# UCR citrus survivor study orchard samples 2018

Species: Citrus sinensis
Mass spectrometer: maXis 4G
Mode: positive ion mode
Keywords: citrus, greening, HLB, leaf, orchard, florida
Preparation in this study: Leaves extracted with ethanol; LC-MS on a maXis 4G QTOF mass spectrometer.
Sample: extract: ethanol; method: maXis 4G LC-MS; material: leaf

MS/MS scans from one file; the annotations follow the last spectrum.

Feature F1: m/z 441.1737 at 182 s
strong (>30%): 289.0537 [C9H14NaO9+] 441.1738 [C19H30NaO10+ (precursor)]
medium (5-30%): 271.0430 [C9H12NaO8+] 397.1833 [C18H30NaO8+ (loss of CO2)] 423.1629 [C19H28NaO9+ (loss of H2O)] 439.1557 439.2331
weak (<5%): 119.0514 127.0391 [C6H7O3+] 137.0636 154.0865 159.1188 161.0554 163.1106 165.0935 174.1031 177.0522 [C8H10NaO3+] 177.0859 191.0818 227.0532 [C8H12NaO6+] 229.0468 238.0618 249.2287 261.1877 275.0770 [C11H15O8+] 276.1145 290.0581 293.0983 301.1790 338.0858 355.1744 356.0947 379.1749 380.1730 422.2232 424.1615
Feature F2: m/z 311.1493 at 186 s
strong (>30%): 93.0700 [C7H9+] 121.1010 [C9H13+] 149.0965 [C10H13O+]
medium (5-30%): 79.0542 [C6H7+] 81.0332 [C5H5O+] 85.0288 [C4H5O2+] 105.0706 [C8H9+] 107.0859 [C8H11+] 119.0852 [C9H11+] 122.1055 167.1077 [C10H15O2+] 293.1404 294.1453 311.1513 [C16H23O6+ (precursor)]
weak (<5%): 81.0699 91.0535 94.0741 95.0851 97.0311 99.0450 109.0283 [C6H5O2+] 121.0632 123.1176 127.0390 [C6H7O3+] 131.0858 [C10H11+] 134.0797 139.1104 145.0493 [C6H9O4+] 150.1000 251.1335 283.1539
Feature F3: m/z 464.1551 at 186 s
strong (>30%): 302.1031 [C16H16NO5+] 464.1557 [C22H26NO10+ (precursor)]
medium (5-30%): 147.0451 [C9H7O2+] 226.0495 [C13H8NO3+] 241.0737 [C14H11NO3+•] 269.0694 [C15H11NO4+•] 270.0709 287.0800 [C15H13NO5+•] 301.0716 [C16H13O6+] 303.1058
weak (<5%): 109.0329 119.0512 121.1033 123.1169 133.1008 177.0538 201.1634 209.1174 214.1222 240.0625 242.0742 244.0556 258.0508 258.0796 272.0562 284.1612 286.0452 288.0834 298.0466 302.1711 303.1500 304.1057 343.0874 358.2199 445.1087 462.2650
Feature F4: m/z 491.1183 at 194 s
strong (>30%): 177.0548 [C10H9O3+]
medium (5-30%): 117.0342 [C8H5O+] 145.0285 [C9H5O2+] 149.0584 178.0590
weak (<5%): 146.0327
Feature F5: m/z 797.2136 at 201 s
strong (>30%): 347.0768 [C17H15O8+]
medium (5-30%): 103.0393 [C4H7O3+] 127.0389 [C6H7O3+] 145.0501 [C6H9O4+] 163.0603 [C6H11O5+] 187.0607 [C8H11O5+] 271.0823 [C12H15O7+] 289.0935 332.0524 [C16H12O8+•] 348.0807
weak (<5%): 85.0282 [C4H5O2+] 97.0290 128.0416 205.0724 307.1027 333.0559 349.0817 349.1116 433.1349 797.2173 [C35H41O21+ (precursor)]
Feature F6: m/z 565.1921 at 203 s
strong (>30%): 175.0387 [C10H7O3+] 207.0654 [C11H11O4+] 257.0804 [C15H13O4+]
medium (5-30%): 85.0280 [C4H5O2+] 119.0499 [C8H7O+] 129.0543 [C6H9O3+] 147.0426 147.0642 153.0179 [C7H5O4+] 207.0319 208.0687 258.0837 288.0475 318.0984 351.1053 369.1177 [C17H21O9+] 419.1285
weak (<5%): 105.0323 115.0526 145.1046 159.1175 177.0570 189.1674 231.0609 255.0688 255.1196 259.0911 305.2479 311.1600 314.0724 337.0740 367.1121 369.2620 420.1407 563.1859 563.3335
Feature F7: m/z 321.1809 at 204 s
strong (>30%): 86.0962 [C5H12N+] 120.0810 [C8H10N+] 128.1071 [C7H14NO+] 166.0867 [C9H12NO2+]
medium (5-30%): 121.0841 129.1080 156.1020 [C8H14NO2+] 167.0909 281.0780
weak (<5%): 87.1003 149.0604 157.1052 259.0975 299.0924
Feature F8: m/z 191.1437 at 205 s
strong (>30%): 121.1011 [C9H13+ (loss of C4H6O)] 123.0811 [C8H11O+ (loss of C5H8)] 133.1011 [C10H13+ (loss of C3H6O)] 173.1321 [C13H17+ (loss of H2O)] 191.1430 [C13H19O+ (precursor)]
medium (5-30%): 79.0588 95.0852 [C7H11+ (loss of C6H8O)] 97.0652 [C6H9O+ (loss of C7H10)] 99.0450 99.0807 [C6H11O+ (loss of C7H8)] 107.0886 109.0632 109.1007 [C8H13+ (loss of C5H6O)] 116.0506 120.0934 121.0629 123.0083 124.0823 131.0824 133.0392 133.9523 134.1040 135.0801 [C9H11O+ (loss of C4H8)] 147.0657 147.1169 [C11H15+ (loss of C2H4O)] 149.0045 149.0976 149.1311 163.1483 [C12H19+ (loss of CO)] 174.1057 175.0598
weak (<5%): 150.1277 163.1226
Feature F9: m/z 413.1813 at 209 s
strong (>30%): 97.0642 [C6H9O+] 125.0600 [C7H9O2+] 143.0694 [C7H11O3+] 145.1015 [C11H13+] 151.0761 [C9H11O2+] 173.0956 [C12H13O+] 187.1121 [C13H15O+] 191.1057 205.1224 [C13H17O2+] 215.1082 233.1171 [C14H17O3+] 395.1721 413.1832 [C20H29O9+ (precursor)]
medium (5-30%): 81.0339 [C5H5O+] 83.0491 [C5H7O+] 99.0439 [C5H7O2+] 105.0701 [C8H9+] 109.0650 [C7H9O+] 121.0653 [C8H9O+] 131.0852 [C10H11+] 145.0623 146.1030 158.0733 [C11H10O+•] 159.0802 [C11H11O+] 159.1165 [C12H15+] 163.1112 [C11H15O+] 169.1008 [C13H13+] 174.0995 177.1260 188.1128 189.1287 206.1256 209.1165 [C12H17O3+] 216.1088 234.1210 251.1292
Feature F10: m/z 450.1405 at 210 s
strong (>30%): 288.0876 [C15H14NO5+]
medium (5-30%): 273.0627 [C14H11NO5+•] 289.0889 450.1418 [C21H24NO10+ (precursor)]
weak (<5%): 145.0491 230.0464 234.0767 242.0833 245.0728 274.0666 290.0912 290.1416
Feature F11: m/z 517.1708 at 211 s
strong (>30%): 137.0600 [C8H9O2+] 201.0553 [C12H9O3+] 305.0816 [C19H13O4+] 337.1070 [C20H17O5+] 355.1178 [C20H19O6+]
medium (5-30%): 125.0579 138.0648 162.0694 187.1120 [C13H15O+] 205.0633 205.1223 [C13H17O2+] 207.0677 213.0523 215.1088 231.0675 234.0664 235.0757 [C16H11O2+] 249.0918 [C17H13O2+] 259.0954 261.0535 262.0638 265.0849 266.0951 277.0847 290.0558 293.0804 [C18H13O4+] 306.0837 307.0954 325.1098 326.1177 338.1143 [C20H18O5+•] 356.1278 469.1560 499.1610 [C26H27O10+ (loss of H2O)] 514.1034 517.1691 [C26H29O11+ (precursor)]
Feature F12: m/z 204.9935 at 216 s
strong (>30%): 127.0184 [C6H6ClN+•] 204.9935 [C7H7Cl2N2O+ (precursor)]
medium (5-30%): 129.0154 161.9872 [C6H6Cl2N+ (loss of HNCO)] 163.9868
weak (<5%): 81.0694 90.0342 96.0534 107.0486 119.0482 125.0023 126.0090 127.0746 128.0213 139.0384 139.9825 141.0215 145.0652 145.1015 147.0468 147.1163 149.1305 149.9888 159.9697 161.0581 162.9944 169.0813 170.0236 175.0402 177.0521 187.9692 188.0726 188.9802 189.9665 201.0733

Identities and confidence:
F1 (441.1737): Composition C19H30NaO10+; not identified further.
F2 (311.1493): Composition C16H23O6+; not identified further.
F3 (464.1551): Ion C22H26NO10+, likely [M+H]+ of C22H25NO10; structure open. Likely class: Quinolines and derivatives. Confidence 0.94.
F4 (491.1183): Composition C23H23O12+; not identified further. Likely class: Cinnamic acids and derivatives. Confidence 0.98.
F5 (797.2136): Ion C35H41O21+, likely [M+H]+ of C35H40O21; structure open.
F6 (565.1921): Ion C27H33O13+, likely [M+H]+ of C27H32O13; structure open. Confidence 0.93.
F7 (321.1809): Ion C17H25N2O4+, likely [M+H]+ of C17H24N2O4; structure open. Likely class: Carboxylic acids and derivatives. Confidence 0.99.
Candidates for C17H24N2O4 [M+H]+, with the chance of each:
  20% CC(=O)NC(CC(C)C)C(=O)NC(Cc1ccccc1)C(=O)O
  16% CCC(C)C(NC(C)=O)C(=O)NC(Cc1ccccc1)C(=O)O (in silico)
  64% not listed
F8 (191.1437): Composition C13H19O+; not identified further. Confidence 1.00.
F9 (413.1813): Composition C20H29O9+; not identified further.
F10 (450.1405): Ion C21H24NO10+, likely [M+H]+ of C21H23NO10; structure open. Confidence 0.92.
F11 (517.1708): Composition C26H29O11+; not identified further. Likely class: 2-arylbenzofuran flavonoids. Confidence 0.99.
F12 (204.9935): C7H6Cl2N2O, seen as [M+H]+; assigned to NC(=O)Nc1ccc(Cl)c(Cl)c1. Likely class: Benzene and substituted derivatives. Confidence 1.00.
Candidates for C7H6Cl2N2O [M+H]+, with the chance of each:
  100% NC(=O)Nc1ccc(Cl)c(Cl)c1
  0% not listed
